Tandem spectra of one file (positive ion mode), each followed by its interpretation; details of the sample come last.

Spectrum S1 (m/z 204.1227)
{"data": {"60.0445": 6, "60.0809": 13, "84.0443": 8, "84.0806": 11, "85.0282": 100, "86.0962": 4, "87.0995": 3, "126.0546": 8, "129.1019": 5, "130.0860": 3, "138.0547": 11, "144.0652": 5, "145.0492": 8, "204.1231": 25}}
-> Level 3: C9H17NO4 | [M+H]+ | Acetylcarnitine or isomer | CC(=O)OC(CC(=O)[O-])C[N+](C)(C)C. Observed at 1.0 min.
Assigned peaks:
60.0809: C3H10N+ (loss of C6H8O4)
84.0806: C5H10N+ (loss of C4H8O4)
85.0282: C4H5O2+ (loss of C5H13NO2)
145.0492: C6H9O4+ (loss of C3H9N)
204.1231: C9H18NO4+ precursor

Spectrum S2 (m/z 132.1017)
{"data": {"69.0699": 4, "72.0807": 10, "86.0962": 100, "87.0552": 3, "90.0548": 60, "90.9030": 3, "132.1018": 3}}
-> C6H14NO2+; most likely C6H13NO2 as [M+H]+. No structure assigned. Likely class: Carboxylic acids and derivatives. Observed at 1.1 min.
Structure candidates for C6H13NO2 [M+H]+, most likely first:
Leucine, CC(C)CC(N)C(=O)O, p=0.27
Isoleucine, CCC(C)C(N)C(=O)O, p=0.06
something else, p=0.67
Assigned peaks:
69.0699: C5H9+ (loss of CH5NO2)
72.0807: C4H10N+ (loss of C2H4O2)
86.0962: C5H12N+ (loss of CH2O2)
90.0548: C3H8NO2+ (loss of C3H6)
132.1018: C6H14NO2+ precursor

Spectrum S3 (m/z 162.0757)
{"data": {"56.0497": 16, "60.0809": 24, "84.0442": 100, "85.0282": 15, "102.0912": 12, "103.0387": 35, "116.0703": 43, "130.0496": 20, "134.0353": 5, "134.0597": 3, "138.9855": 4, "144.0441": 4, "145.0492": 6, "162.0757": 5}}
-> [M+H]+ of C6H11NO4. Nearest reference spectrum Glutamic acid gamma methyl ester, COC(=O)CCC(N)C(=O)O; the fit is partial, so an isomer is as likely. Observed at 1.1 min.
Assigned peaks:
56.0497: C3H6N+ (loss of C3H6O4)
84.0442: C4H6NO+ (loss of C2H6O3)
85.0282: C4H5O2+ (loss of C2H7NO2)
103.0387: C4H7O3+ (loss of C2H5NO)
116.0703: C5H10NO2+ (loss of CH2O2)
130.0496: C5H8NO3+ (loss of CH4O)
145.0492: C6H9O4+ (loss of NH3)
162.0757: C6H12NO4+ precursor

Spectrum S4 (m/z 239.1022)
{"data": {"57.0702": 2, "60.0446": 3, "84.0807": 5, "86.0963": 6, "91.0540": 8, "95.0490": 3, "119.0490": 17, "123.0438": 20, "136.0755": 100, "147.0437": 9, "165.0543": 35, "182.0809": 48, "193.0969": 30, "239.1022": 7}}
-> [M+H]+, C11H14N2O4, c1cc(CC(NC(=O)CN)C(=O)O)ccc1O, Gly-Tyr [level 2]. Observed at 1.0 min.
Assigned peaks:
91.0540: C7H7+ benzyl/tropylium
95.0490: C6H7O+ (loss of C5H8N2O3)
119.0490: C8H7O+ (loss of C3H8N2O3)
123.0438: C7H7O2+ (loss of C4H8N2O2)
136.0755: C8H10NO+ tyrosine immonium
147.0437: C9H7O2+ (loss of C2H8N2O2)
165.0543: C9H9O3+ (loss of C2H6N2O)
182.0809: C9H12NO3+ (loss of C2H3NO)
193.0969: C10H13N2O2+ (loss of CH2O2)
239.1022: C11H15N2O4+ precursor

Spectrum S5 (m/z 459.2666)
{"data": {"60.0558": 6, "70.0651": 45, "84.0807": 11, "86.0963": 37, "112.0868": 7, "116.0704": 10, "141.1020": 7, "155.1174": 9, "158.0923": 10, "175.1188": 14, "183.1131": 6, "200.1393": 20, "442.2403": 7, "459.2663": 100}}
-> C18H35N8O6+; most likely C18H34N8O6 as [M+H]+. No structure assigned. Observed at 1.1 min.
Structure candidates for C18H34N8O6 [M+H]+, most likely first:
CC(C)CC(NC(=O)C(N)CC(N)=O)C(=O)NCC(=O)NC(CCCNC(=N)N)C(=O)O (in silico), p=0.12
something else, p=0.88
Assigned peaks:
70.0651: C4H8N+
84.0807: C5H10N+
86.0963: C5H12N+
112.0868: C5H10N3+
116.0704: C5H10NO2+
141.1020: C7H13N2O+
155.1174: C8H15N2O+
158.0923: C6H12N3O2+
175.1188: C6H15N4O2+
183.1131: C9H15N2O2+
200.1393: C9H18N3O2+
442.2403: C18H32N7O6+ (loss of NH3)
459.2663: C18H35N8O6+ precursor

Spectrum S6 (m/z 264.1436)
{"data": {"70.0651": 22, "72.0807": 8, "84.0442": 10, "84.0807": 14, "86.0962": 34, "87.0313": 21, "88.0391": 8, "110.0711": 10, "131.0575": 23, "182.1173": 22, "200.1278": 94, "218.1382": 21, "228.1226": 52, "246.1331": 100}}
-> C11H22NO6+; most likely C11H21NO6 as [M+H]+. No structure assigned. Observed at 1.0 min.
Structure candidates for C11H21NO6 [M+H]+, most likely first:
CC(C)CC(NCC(=O)C(O)C(O)CO)C(=O)O, p=0.42
CC(C)CC(NCC1(O)OCC(O)C1O)C(=O)O (in silico), p=0.06
CCC(C)C(NCC(=O)C(O)C(O)CO)C(=O)O, p=0.04
something else, p=0.48
Assigned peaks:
70.0651: C4H8N+ (loss of C7H14O6)
72.0807: C4H10N+ (loss of C7H12O6)
84.0442: C4H6NO+ (loss of C7H16O5)
84.0807: C5H10N+ (loss of C6H12O6)
86.0962: C5H12N+ (loss of C6H10O6)
88.0391: C3H6NO2+ (loss of C8H16O4)
182.1173: C10H16NO2+ (loss of CH6O4)
200.1278: C10H18NO3+ (loss of CH2O2 + H2O)
218.1382: C10H20NO4+ (loss of CH2O2)
228.1226: C11H18NO4+ (loss of 2 H2O)
246.1331: C11H20NO5+ (loss of H2O)

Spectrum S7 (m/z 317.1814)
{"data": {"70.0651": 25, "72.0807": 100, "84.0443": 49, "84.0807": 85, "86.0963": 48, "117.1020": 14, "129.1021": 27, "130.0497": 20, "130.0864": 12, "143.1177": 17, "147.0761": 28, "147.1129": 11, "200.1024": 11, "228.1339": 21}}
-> C13H25N4O5+; most likely C13H24N4O5 as [M+H]+. No structure assigned. Observed at 1.1 min.
Structure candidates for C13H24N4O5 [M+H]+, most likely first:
Gly-Ile-Gln, CCC(C)C(NC(=O)CN)C(=O)NC(CCC(N)=O)C(=O)O, p=0.09
Gly-Leu-Gln, CC(C)CC(NC(=O)CN)C(=O)NC(CCC(N)=O)C(=O)O, p=0.05
Leu-Ala-Asn, CC(C)CC(N)C(=O)NC(C)C(=O)NC(CC(N)=O)C(=O)O, p=0.04
something else, p=0.82
Assigned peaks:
70.0651: C4H8N+
72.0807: C4H10N+
84.0443: C4H6NO+
84.0807: C5H10N+
86.0963: C5H12N+
117.1020: C5H13N2O+
129.1021: C6H13N2O+ (loss of C7H12N2O4)
130.0497: C5H8NO3+ (loss of C8H17N3O2)
130.0864: C6H12NO2+ (loss of C7H13N3O3)
143.1177: C7H15N2O+ (loss of C6H10N2O4)
147.0761: C5H11N2O3+ (loss of C8H14N2O2)
147.1129: C6H15N2O2+ (loss of C7H10N2O3)
200.1024: C8H14N3O3+ (loss of C5H11NO2)
228.1339: C10H18N3O3+ (loss of C3H7NO2)

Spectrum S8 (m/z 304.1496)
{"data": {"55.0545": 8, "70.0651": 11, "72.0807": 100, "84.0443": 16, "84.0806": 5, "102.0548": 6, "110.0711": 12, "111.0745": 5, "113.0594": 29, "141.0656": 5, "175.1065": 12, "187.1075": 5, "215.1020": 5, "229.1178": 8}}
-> C12H22N3O6+; most likely C12H21N3O6 as [M+H]+. No structure assigned. Observed at 1.0 min.
Assigned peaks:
55.0545: C4H7+
70.0651: C4H8N+
72.0807: C4H10N+
84.0443: C4H6NO+
84.0806: C5H10N+
102.0548: C4H8NO2+
110.0711: C5H8N3+ (loss of C7H14O6)
113.0594: C6H9O2+ (loss of C6H13N3O4)
141.0656: C6H9N2O2+ (loss of C6H13NO4)
175.1065: C7H15N2O3+ (loss of C5H7NO3)
187.1075: C8H15N2O3+ (loss of C4H7NO3)
215.1020: C9H15N2O4+ (loss of C3H7NO2)
229.1178: C10H17N2O4+ (loss of C2H5NO2)

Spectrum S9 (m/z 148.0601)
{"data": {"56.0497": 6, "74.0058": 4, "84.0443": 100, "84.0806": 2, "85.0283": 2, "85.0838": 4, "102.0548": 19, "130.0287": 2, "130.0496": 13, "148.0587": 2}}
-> [M+H]+, C5H9NO4, C(CC(N)C(=O)O)C(=O)O, glutamic acid [level 2] Stereochemistry is not determined. Observed at 1.1 min.
Assigned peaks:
56.0497: C3H6N+ (loss of C2H4O4)
84.0443: C4H6NO+ (loss of CH2O2 + H2O)
85.0283: C4H5O2+ (loss of CH5NO2)
102.0548: C4H8NO2+ (loss of CH2O2)
130.0496: C5H8NO3+ (loss of H2O)
148.0587: C5H10NO4+ precursor

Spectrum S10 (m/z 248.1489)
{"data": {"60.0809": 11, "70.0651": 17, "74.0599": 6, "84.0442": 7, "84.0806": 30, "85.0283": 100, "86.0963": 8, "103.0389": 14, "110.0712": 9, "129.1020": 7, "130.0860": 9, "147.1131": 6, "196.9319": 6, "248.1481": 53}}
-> Fragments are those of a acylcarnitine. Mass fits CAR 4:0;O, C11H21NO5, as [M+H]+. Only the carbons, unsaturation and extra oxygens of the chain are known. Observed at 1.1 min.
Assigned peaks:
60.0809: C3H10N+ (loss of C8H12O5)
70.0651: C4H8N+ (loss of C7H14O5)
74.0599: C3H8NO+ (loss of C8H14O4)
84.0442: C4H6NO+ (loss of C7H16O4)
84.0806: C5H10N+ (loss of C6H12O5)
85.0283: C4H5O2+ (loss of C7H17NO3)
86.0963: C5H12N+ (loss of C6H10O5)
103.0389: C4H7O3+ (loss of C7H15NO2)
130.0860: C6H12NO2+ (loss of C5H10O3)
248.1481: C11H22NO5+ precursor

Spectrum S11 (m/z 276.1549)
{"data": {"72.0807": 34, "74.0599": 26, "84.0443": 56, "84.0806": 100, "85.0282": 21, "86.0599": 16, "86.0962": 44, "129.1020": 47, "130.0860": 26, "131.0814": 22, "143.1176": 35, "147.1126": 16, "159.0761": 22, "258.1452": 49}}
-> C11H22N3O5+; most likely C11H21N3O5 as [M+H]+. No structure assigned. Observed at 1.0 min.
Structure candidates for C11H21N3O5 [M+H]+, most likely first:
gamma-Glutamyllysine, NCCCCC(NC(=O)CCC(N)C(=O)O)C(=O)O, p=0.04
lysylglutamic acid, NCCCCC(N)C(=O)NC(CCC(=O)O)C(=O)O, p=0.04
H-Glu-Lys-OH, NCCCCC(NC(=O)C(N)CCC(=O)O)C(=O)O, p=0.03
something else, p=0.89
Assigned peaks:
72.0807: C4H10N+
74.0599: C3H8NO+
84.0443: C4H6NO+ (loss of C7H16N2O4)
84.0806: C5H10N+ (loss of C6H12N2O5)
85.0282: C4H5O2+ (loss of C7H17N3O3)
86.0599: C4H8NO+ (loss of C7H14N2O4)
86.0962: C5H12N+ (loss of C6H10N2O5)
129.1020: C6H13N2O+ (loss of C5H9NO4)
130.0860: C6H12NO2+ (loss of C5H10N2O3)
131.0814: C5H11N2O2+ (loss of C6H11NO3)
143.1176: C7H15N2O+ (loss of C4H7NO4)
147.1126: C6H15N2O2+ (loss of C5H7NO3)
159.0761: C6H11N2O3+ (loss of C5H11NO2)
258.1452: C11H20N3O4+ (loss of H2O)

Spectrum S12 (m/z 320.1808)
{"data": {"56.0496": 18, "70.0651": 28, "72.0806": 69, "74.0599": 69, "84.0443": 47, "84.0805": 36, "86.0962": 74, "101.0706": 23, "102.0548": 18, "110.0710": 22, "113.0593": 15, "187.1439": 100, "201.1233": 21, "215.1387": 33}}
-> C13H26N3O6+; most likely C13H25N3O6 as [M+H]+. No structure assigned. Observed at 1.1 min.
Assigned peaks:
56.0496: C3H6N+
70.0651: C4H8N+
72.0806: C4H10N+
74.0599: C3H8NO+
84.0443: C4H6NO+
84.0805: C5H10N+
86.0962: C5H12N+
101.0706: C4H9N2O+
102.0548: C4H8NO2+
110.0710: C5H8N3+
113.0593: C6H9O2+
187.1439: C9H19N2O2+ (loss of C4H7NO4)
201.1233: C9H17N2O3+ (loss of C4H9NO3)
215.1387: C10H19N2O3+ (loss of C3H7NO3)

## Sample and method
Mass spectrometer: Q Exactive
Study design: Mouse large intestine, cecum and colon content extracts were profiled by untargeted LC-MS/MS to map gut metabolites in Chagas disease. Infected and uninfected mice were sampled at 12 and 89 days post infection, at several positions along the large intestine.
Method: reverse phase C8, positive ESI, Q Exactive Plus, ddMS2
Run type: pooled QC
Data set: Mice GIMap Large-Intestine Positive
Repository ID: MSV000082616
